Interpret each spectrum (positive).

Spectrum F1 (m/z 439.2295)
low (up to 4%) at m/z 95.0845 [C7H11+] 107.0830 109.1001 [C8H13+] 135.1163 [C10H15+] 259.1634 [C15H24NaO2+] 377.2312 380.2123 423.3286 437.1942.
mid (4 to 15%) at m/z 177.1616 [C13H21+] 319.1855 379.2083 [C21H31O6+ loss of H5NaO2] 437.2520.
top (over 50%) at m/z 439.2288 [precursor].
Call: Ion C21H36NaO8+, likely [M+Na]+ of C21H36O8; structure open. Likely class: Carboxylic acids and derivatives. Estimated probability 0.97. tR 342 s.

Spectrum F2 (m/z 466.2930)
low (up to 4%) at m/z 149.1327 183.1732 240.9854 313.2738 449.2783.
mid (4 to 15%) at m/z 155.0089 [C3H8O5P+] 216.0640 233.2270 294.2776 [C19H36NO+] 405.2343 [C20H38O6P+ loss of C2H7NO].
high (15 to 50%) at m/z 326.2756 448.2760 [C22H43NO6P+ loss of H2O] 466.2909 [precursor].
top (over 50%) at m/z 325.2736.
Call: [M+H]+ of LPE 17:1, C22H44NO7P (rule-based lipid annotation). tR 343 s.

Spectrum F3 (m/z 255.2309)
high (15 to 50%) at m/z 81.0688 [C6H9+] 83.0834 97.0635 [C6H9O+] 97.0996 [C7H13+] 121.0984 125.0950 [C8H13O+] 135.1153 [C10H15+] 139.1093 149.1312 153.1248 163.1468 181.1580 [C12H21O+ loss of C4H10O].
top (over 50%) at m/z 219.2095 [C16H27+ loss of 2 H2O] 237.2204 [C16H29O+ loss of H2O].
Call: Ion formula C16H31O2+; adduct and structure open. Estimated probability 1.00. tR 347 s.

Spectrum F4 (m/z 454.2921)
low (up to 4%) at m/z 142.0239 198.0516 216.0597 315.2843 339.1386 394.2416 437.2816 452.2321.
mid (4 to 15%) at m/z 282.2800 393.2379 [C19H38O6P+ loss of C2H7NO].
high (15 to 50%) at m/z 314.2760 436.2808 [C21H43NO6P+ loss of H2O].
top (over 50%) at m/z 313.2731 454.2915 [precursor].
Call: Fragments are those of a lysophosphatidylethanolamine. Mass fits LPE 16:0, C21H44NO7P, as [M+H]+. tR 347 s.

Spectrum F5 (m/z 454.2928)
low (up to 4%) at m/z 142.0253 216.0632 239.2357 283.2788 313.2116 315.2785 394.2472.
mid (4 to 15%) at m/z 282.2791 393.2393 437.2862.
high (15 to 50%) at m/z 314.2765 436.2822 454.2928 [precursor].
top (over 50%) at m/z 313.2728 [C19H37O3+].
Call: lysophosphatidylethanolamine; LPE 16:0; C21H44NO7P; [M+H]+. tR 348 s.

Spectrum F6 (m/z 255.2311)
high (15 to 50%) at m/z 83.0845 [C6H11+] 85.1001 [C6H13+] 97.0641 [C6H9O+] 97.0996 [C7H13+] 121.0995 [C9H13+] 125.0944 [C8H13O+] 135.1151 [C10H15+] 139.1095 [C9H15O+] 149.1317 153.1274 163.1464 167.1418 [C11H19O+ loss of C5H12O].
top (over 50%) at m/z 219.2088 [C16H27+ loss of 2 H2O] 237.2192 [C16H29O+ loss of H2O].
Call: Ion formula C16H31O2+; adduct and structure open. Estimated probability 1.00. tR 348 s.

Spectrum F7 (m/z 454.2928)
low (up to 4%) at m/z 142.0268 155.0075 198.0511 239.2342 283.2843 315.2792.
mid (4 to 15%) at m/z 216.0612 [C5H15NO6P+] 282.2783 [C18H36NO+] 393.2403 437.2853.
high (15 to 50%) at m/z 314.2755 436.2805 [C21H43NO6P+ loss of H2O].
top (over 50%) at m/z 313.2729 [C19H37O3+] 454.2921 [precursor].
Call: Lipid: LPE 16:0 (C21H44NO7P, [M+H]+). The spectrum gives chain length, not branching or attachment site. tR 349 s.

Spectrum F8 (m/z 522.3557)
mid (4 to 15%) at m/z 124.9988 [C2H6O4P+] 175.1499 263.2024 343.2236 353.3116 443.2630 465.2462 520.3377.
high (15 to 50%) at m/z 203.1776 [C15H23+] 403.2469 405.2170 463.2644 522.3530 [precursor].
top (over 50%) at m/z 184.0715 [C5H15NO4P+].
Call: Level 3: LPC 18:1 | C26H52NO7P | [M+H]+. The chain is known only by its carbons and double bonds. tR 355 s.

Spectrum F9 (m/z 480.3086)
low (up to 4%) at m/z 121.1008 177.1199 198.0517 431.1530 449.1593.
mid (4 to 15%) at m/z 81.0678 165.0864 308.2929 [C20H38NO+] 341.2947 419.2548.
high (15 to 50%) at m/z 340.2921 462.2999.
top (over 50%) at m/z 339.2891 480.3084 [precursor].
Call: [M+H]+ of LPE 18:1, C23H46NO7P (rule-based lipid annotation). tR 356 s.

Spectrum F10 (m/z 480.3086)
low (up to 4%) at m/z 135.1154 155.0075 216.0631 478.3748.
mid (4 to 15%) at m/z 121.1014 165.0903 [C10H13O2+] 308.2923 341.2901 419.2519 [C28H35O3+ loss of C2H7NO] 463.3018.
high (15 to 50%) at m/z 340.2939 462.2970 [C30H40NO3+ loss of H2O].
top (over 50%) at m/z 339.2888 [C24H37N+•] 480.3084 [precursor].
Call: Level 4: C30H42NO4+. tR 356 s.

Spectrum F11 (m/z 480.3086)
low (up to 4%) at m/z 97.0631 97.1017 205.1199 216.0594.
mid (4 to 15%) at m/z 165.0883 177.1639 308.2962 340.2930 419.2538 [C21H40O6P+ loss of C2H7NO] 425.3374 463.2994.
high (15 to 50%) at m/z 462.3029 480.3076 [precursor].
top (over 50%) at m/z 339.2891.
Call: lysophosphatidylethanolamine; LPE 18:1; C23H46NO7P; [M+H]+. tR 358 s.

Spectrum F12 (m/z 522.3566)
mid (4 to 15%) at m/z 86.0951 [C5H12N+] 89.0584 124.9982 [C2H6O4P+] 133.0837 133.0972 203.1772 [C15H23+] 343.2297 404.2461 465.2473.
high (15 to 50%) at m/z 104.1054 [C5H14NO+] 403.2459 463.2655.
top (over 50%) at m/z 184.0723 [C5H15NO4P+] 522.3533 [precursor].
Call: LPC 18:1, C26H52NO7P, [M+H]+; lysophosphatidylcholine by its class-specific fragments. The chain is known only by its carbons and double bonds. tR 360 s.

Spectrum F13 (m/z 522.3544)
mid (4 to 15%) at m/z 124.9987 [C2H6O4P+] 133.0991 [C10H13+] 147.1172 185.0737 204.1815 345.2053 403.2492 443.2640 463.2638 504.3447.
high (15 to 50%) at m/z 104.1056 [C5H14NO+] 203.1786 [C15H23+].
top (over 50%) at m/z 184.0732 [C12H10NO+] 522.3549 [precursor].
Call: Lipid: LPC 18:1 (C26H52NO7P, [M+H]+). tR 361 s.

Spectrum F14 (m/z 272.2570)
mid (4 to 15%) at m/z 79.0547 110.1043 113.0991 127.1097 [C8H15O+] 151.1193 165.1278 212.2355 [C14H30N+ loss of C2H4O2] 213.2339 231.2529 253.2144.
high (15 to 50%) at m/z 109.1011 [C8H13+] 230.2458 [C14H32NO+ loss of C2H2O] 254.2459 [C16H32NO+ loss of H2O].
top (over 50%) at m/z 272.2573 [precursor].
Call: Ion formula C16H34NO2+; adduct and structure open. Estimated probability 0.99. tR 362 s.

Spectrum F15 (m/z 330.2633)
mid (4 to 15%) at m/z 75.0551 79.0532 [C6H7+] 97.0605 107.0849 [C8H11+] 111.0801 [C7H11O+] 168.8502 219.2132 228.2144 255.8756 313.2584.
high (15 to 50%) at m/z 237.2199 [C16H29O+ loss of C2H7NO3] 330.2641 [precursor].
top (over 50%) at m/z 76.0379 [C2H6NO2+] 312.2513 [C18H34NO3+ loss of H2O].
Call: Level 3: C18H35NO4 | [M+H]+ | 3-hydroxyhexadecanoyl glycine or isomer | O=C(O)CNC(=O)CC(O)CCCCCCCCCCCCC Chain, branch and double-bond positions are not determined. (Carboxylic acids and derivatives). tR 364 s.

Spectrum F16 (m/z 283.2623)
high (15 to 50%) at m/z 83.0838 [C6H11+] 85.0996 [C6H13+] 95.0839 [C7H11+] 97.0996 [C7H13+] 121.0996 [C9H13+] 135.1156 [C10H15+] 139.1104 [C9H15O+] 149.1308 [C11H17+] 153.1265 [C10H17O+] 163.1465 177.1630 266.2535.
top (over 50%) at m/z 247.2406 [C18H31+ loss of 2 H2O] 265.2518 [C18H33O+ loss of H2O].
Call: Ion formula C18H35O2+; adduct and structure open. Likely class: Fatty Acyls. Estimated probability 1.00. tR 385 s.

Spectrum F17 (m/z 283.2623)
high (15 to 50%) at m/z 81.0685 [C6H9+] 83.0839 [C6H11+] 85.0994 [C6H13+] 95.0839 [C7H11+] 97.0996 [C7H13+] 121.0996 [C9H13+] 125.0947 [C8H13O+] 135.1152 [C10H15+] 139.1106 [C9H15O+] 149.1313 [C11H17+] 153.1261 [C10H17O+] 163.1475.
top (over 50%) at m/z 247.2409 [C18H31+ loss of 2 H2O] 265.2513 [C18H33O+ loss of H2O].
Call: Ion formula C18H35O2+; adduct and structure open. Estimated probability 1.00. tR 387 s.

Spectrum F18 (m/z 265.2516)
mid (4 to 15%) at m/z 81.0684 [C6H9+] 83.0840 [C6H11+] 95.0847 [C7H11+] 97.0996 [C7H13+] 109.0995 [C8H13+] 121.0999 [C9H13+] 123.1150 [C9H15+] 135.1163 [C10H15+] 149.1303 [C11H17+] 163.1467 [C12H19+] 177.1634 248.2447.
high (15 to 50%) at m/z 247.2406 [C18H31+ loss of H2O].
top (over 50%) at m/z 265.2520 [precursor].
Call: Ion formula C18H33O+; adduct and structure open. Likely class: Fatty Acyls. Estimated probability 1.00. tR 387 s.

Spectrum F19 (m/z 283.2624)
high (15 to 50%) at m/z 83.0840 [C6H11+] 85.0995 [C6H13+] 95.0839 [C7H11+] 97.0999 [C7H13+] 121.0997 [C9H13+] 125.0950 [C8H13O+] 135.1154 [C10H15+] 139.1103 [C9H15O+] 149.1310 [C11H17+] 153.1259 [C10H17O+] 163.1472 177.1633.
top (over 50%) at m/z 247.2411 [C18H31+ loss of 2 H2O] 265.2514 [C18H33O+ loss of H2O].
Call: Ion formula C18H35O2+; adduct and structure open. Estimated probability 1.00. tR 388 s.

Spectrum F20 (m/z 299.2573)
mid (4 to 15%) at m/z 81.0686 [C6H9+] 83.0841 [C6H11+] 95.0844 [C7H11+] 97.0998 [C7H13+] 109.0996 [C8H13+] 111.1152 [C8H15+] 123.1158 [C9H15+] 282.2496.
high (15 to 50%) at m/z 141.1264 [C9H17O+] 245.2255 [C18H29+ loss of 3 H2O] 253.2518 [C17H33O+ loss of CH2O2] 263.2370 281.2466 [C18H33O2+ loss of H2O].
top (over 50%) at m/z 299.2574 [precursor].
Call: Ion formula C18H35O3+; adduct and structure open. Likely class: Fatty Acyls. Estimated probability 1.00. tR 396 s.

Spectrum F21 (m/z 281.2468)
mid (4 to 15%) at m/z 142.1293.
high (15 to 50%) at m/z 81.0685 [C6H9+] 83.0835 95.0835 97.0994 [C7H13+] 107.0839 [C8H11+] 109.1000 [C8H13+] 111.1142 123.1156 [C9H15+] 245.2260 253.2503 [C17H33O+ loss of CO] 263.2361 [C18H31O+ loss of H2O] 281.2469 [precursor].
top (over 50%) at m/z 141.1259 [C9H17O+].
Call: Ion formula C18H33O2+; adduct and structure open. Estimated probability 1.00. tR 397 s.

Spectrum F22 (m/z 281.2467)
mid (4 to 15%) at m/z 111.1156 [C8H15+] 142.1300 263.2361 [C18H31O+ loss of H2O].
high (15 to 50%) at m/z 81.0688 [C6H9+] 83.0840 [C6H11+] 95.0838 [C7H11+] 97.0994 [C7H13+] 107.0841 [C8H11+] 109.0994 [C8H13+] 123.1149 [C9H15+] 245.2253 [C18H29+ loss of 2 H2O] 253.2520 281.2458 [precursor].
top (over 50%) at m/z 141.1261 [C9H17O+].
Call: Ion formula C18H33O2+; adduct and structure open. Estimated probability 1.00. tR 397 s.

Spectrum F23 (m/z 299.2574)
mid (4 to 15%) at m/z 81.0685 [C6H9+] 83.0843 [C6H11+] 95.0840 [C7H11+] 97.0998 [C7H13+] 109.1000 [C8H13+] 111.1149 [C8H15+] 123.1151 [C9H15+] 245.2245 [C18H29+ loss of 3 H2O] 282.2502.
high (15 to 50%) at m/z 141.1261 [C9H17O+] 253.2517 [C17H33O+ loss of CH2O2] 263.2358 [C18H31O+ loss of 2 H2O] 281.2462 [C18H33O2+ loss of H2O].
top (over 50%) at m/z 299.2575 [precursor].
Call: Ion formula C18H35O3+; adduct and structure open. Likely class: Fatty Acyls. Estimated probability 1.00. tR 398 s.

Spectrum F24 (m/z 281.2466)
high (15 to 50%) at m/z 81.0681 83.0839 [C6H11+] 95.0847 [C7H11+] 97.0993 [C7H13+] 107.0838 [C8H11+] 109.0995 [C8H13+] 111.1157 [C8H15+] 123.1159 [C9H15+] 133.0997 [C10H13+] 245.2253 [C18H29+ loss of 2 H2O] 253.2510 [C17H33O+ loss of CO] 263.2356 [C18H31O+ loss of H2O] 281.2458 [precursor].
top (over 50%) at m/z 141.1260 [C9H17O+].
Call: Ion formula C18H33O2+; adduct and structure open. Estimated probability 1.00. tR 398 s.

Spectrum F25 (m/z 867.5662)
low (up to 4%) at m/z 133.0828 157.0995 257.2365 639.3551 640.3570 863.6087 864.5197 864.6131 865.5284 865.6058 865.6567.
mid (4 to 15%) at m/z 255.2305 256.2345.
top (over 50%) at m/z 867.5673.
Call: Unknown. tR 406 s.

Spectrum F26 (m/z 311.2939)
mid (4 to 15%) at m/z 248.2476.
high (15 to 50%) at m/z 81.0685 [C6H9+] 83.0832 95.0840 [C7H11+] 97.0995 [C7H13+] 121.0998 [C9H13+] 123.1159 [C9H15+] 135.1157 [C10H15+] 149.1318 [C11H17+] 163.1477 270.2787.
top (over 50%) at m/z 247.2406 [C18H31+ loss of C2H8O2] 265.2513 [C18H33O+ loss of C2H6O] 311.2938 [precursor].
Call: Ion C20H39O2+, likely [M+H]+ of C20H38O2; structure open. Likely class: Fatty Acyls. Estimated probability 0.97. tR 457 s.

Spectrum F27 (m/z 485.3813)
low (up to 4%) at m/z 95.0872 97.1002 [C7H13+] 115.1085 133.0856 144.0774 193.1983 267.2695 312.2961 313.3010 482.4034 483.3350 483.3624.
high (15 to 50%) at m/z 311.2931 [C20H39O2+].
top (over 50%) at m/z 485.3816 [precursor].
Call: Ion formula C28H53O6+; adduct and structure open. Estimated probability 0.94. tR 476 s.
Structure candidates for C28H52O6 [M+H]+, most likely first: CCCCCCCCC=CCCCCCCCCCCCC(=O)OCC(O)C1OCC(O)C1O (0.14); C=C(C)C(=O)OCCOCCOCCOC(=O)CCCCCCCCCCCCCCCCC (0.03); not listed (0.83)

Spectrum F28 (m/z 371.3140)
mid (4 to 15%) at m/z 83.0494 113.1279 203.1761 241.1808 263.2195 [C14H31O4+] 296.2417 351.9803 355.0620.
high (15 to 50%) at m/z 111.0419 130.0565 147.0635 [C6H11O4+] 352.3633 369.3200.
top (over 50%) at m/z 129.0534 [C6H9O3+].
Call: Ion formula C22H43O4+; adduct and structure open. Estimated probability 0.99. tR 498 s.

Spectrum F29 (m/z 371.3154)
low (up to 4%) at m/z 83.0480 83.0864 130.0575 148.0656 242.1893 259.1941 260.1884 353.3577.
mid (4 to 15%) at m/z 101.0585 [C5H9O2+] 111.0433 [C6H7O2+] 113.1290 241.1781 [C14H25O3+].
high (15 to 50%) at m/z 147.0634 [C6H11O4+].
top (over 50%) at m/z 129.0536 [C6H9O3+].
Call: C22H42O4, [M+H]+: Di(2-ethylhexyl) adipate or an isomer (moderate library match). CCCCC(CC)COC(=O)CCCCC(=O)OCC(CC)CCCC. Compound class: Lipids and lipid-like molecules / Fatty Acyls. tR 499 s.

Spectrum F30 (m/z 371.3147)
low (up to 4%) at m/z 83.0484 102.0605 148.0675 260.1913 369.3199 371.3181.
mid (4 to 15%) at m/z 111.0425 [C6H7O2+] 113.1312 130.0563 241.1782 [C14H25O3+] 259.1886 [C14H27O4+].
high (15 to 50%) at m/z 101.0584 [C5H9O2+] 147.0639 [C6H11O4+].
top (over 50%) at m/z 129.0530 [C6H9O3+].
Call: [M+H]+ of C22H42O4. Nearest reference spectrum Di(2-ethylhexyl) adipate, CCCCC(CC)COC(=O)CCCCC(=O)OCC(CC)CCCC; the fit is partial, so an isomer is as likely. Compound class: Lipids and lipid-like molecules / Fatty Acyls. tR 500 s.

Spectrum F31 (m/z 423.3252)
mid (4 to 15%) at m/z 95.0840 [C7H11+] 109.0982 121.0992 [C9H13+] 123.1161 [C9H15+] 137.1291 149.1286 166.0925 191.1050 [C12H15O2+] 203.1049 [C13H15O2+] 231.1360 [C15H19O2+] 423.3217 [precursor].
high (15 to 50%) at m/z 81.0687 [C6H9+] 205.1207 [C13H17O2+].
top (over 50%) at m/z 165.0899 [C10H13O2+].
Call: Ion formula C29H43O2+; adduct and structure open. Likely class: Prenol lipids. Estimated probability 1.00. tR 523 s.
Structure candidates, most likely first: Vatiquinone, CC(C)=CCCC(C)=CCCC(C)=CCCC(C)(O)CCC1=C(C)C(=O)C(C)=C(C)C1=O as [M+H-H2O]+ (0.30); CC(C)=CCCC(C)=CC=CC(C)=CCCC1(C)CCc2c(C)c(O)c(C)c(C)c2O1 as [M+H]+ (0.10); not listed (0.60)

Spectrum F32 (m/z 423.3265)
mid (4 to 15%) at m/z 149.1299 191.1017 203.1080 205.1181 231.1365 [C15H19O2+] 421.3444.
high (15 to 50%) at m/z 81.0681 95.0849 [C7H11+] 109.0993 [C8H13+] 121.1003 [C9H13+] 123.1161 [C9H15+] 137.1319 [C10H17+] 423.3304.
top (over 50%) at m/z 165.0890 [C10H13O2+].
Call: Ion formula C29H43O2+; adduct and structure open. Likely class: Prenol lipids. Estimated probability 1.00. tR 523 s.
Structure candidates, most likely first: Vatiquinone, CC(C)=CCCC(C)=CCCC(C)=CCCC(C)(O)CCC1=C(C)C(=O)C(C)=C(C)C1=O as [M+H-H2O]+ (0.30); CC(C)=CCCC(C)=CC=CC(C)=CCCC1(C)CCc2c(C)c(O)c(C)c(C)c2O1 as [M+H]+ (0.10); not listed (0.60)

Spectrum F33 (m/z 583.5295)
mid (4 to 15%) at m/z 141.1261 [C9H17O+] 149.1306 [C11H17+] 163.1471 [C12H19+] 199.1711 247.2410 [C18H31+] 266.2549 281.2454 [C18H33O2+] 300.2594 529.4987 547.5063 [C36H67O3+ loss of 2 H2O].
high (15 to 50%) at m/z 265.2516 [C18H33O+] 284.2653 299.2574.
top (over 50%) at m/z 283.2613 [C18H35O2+].
Call: Ion C36H71O5+, likely [M+H]+ of C36H70O5; structure open. Likely class: Fatty Acyls. Estimated probability 0.97. tR 572 s.
Structure candidates for C36H70O5 [M+H]+, most likely first: 12-(12-hydroxyoctadecanoyloxy)octadecanoic acid, CCCCCCC(O)CCCCCCCCCCC(=O)OC(CCCCCC)CCCCCCCCCCC(=O)O (0.13); 12-(7-hydroxyoctadecanoyloxy)octadecanoic acid, CCCCCCCCCCCC(O)CCCCCC(=O)OC(CCCCCC)CCCCCCCCCCC(=O)O (0.06); not listed (0.81)

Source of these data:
Species: Homo sapiens
Instrument: maXis
Study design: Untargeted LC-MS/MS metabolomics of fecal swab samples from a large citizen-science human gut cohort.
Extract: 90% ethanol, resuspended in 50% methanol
Clinical group: unhealthy (not otherwise specified)
Material: feces
Data set: AmericanGut3K dataset
Tags: Fecal
Accession: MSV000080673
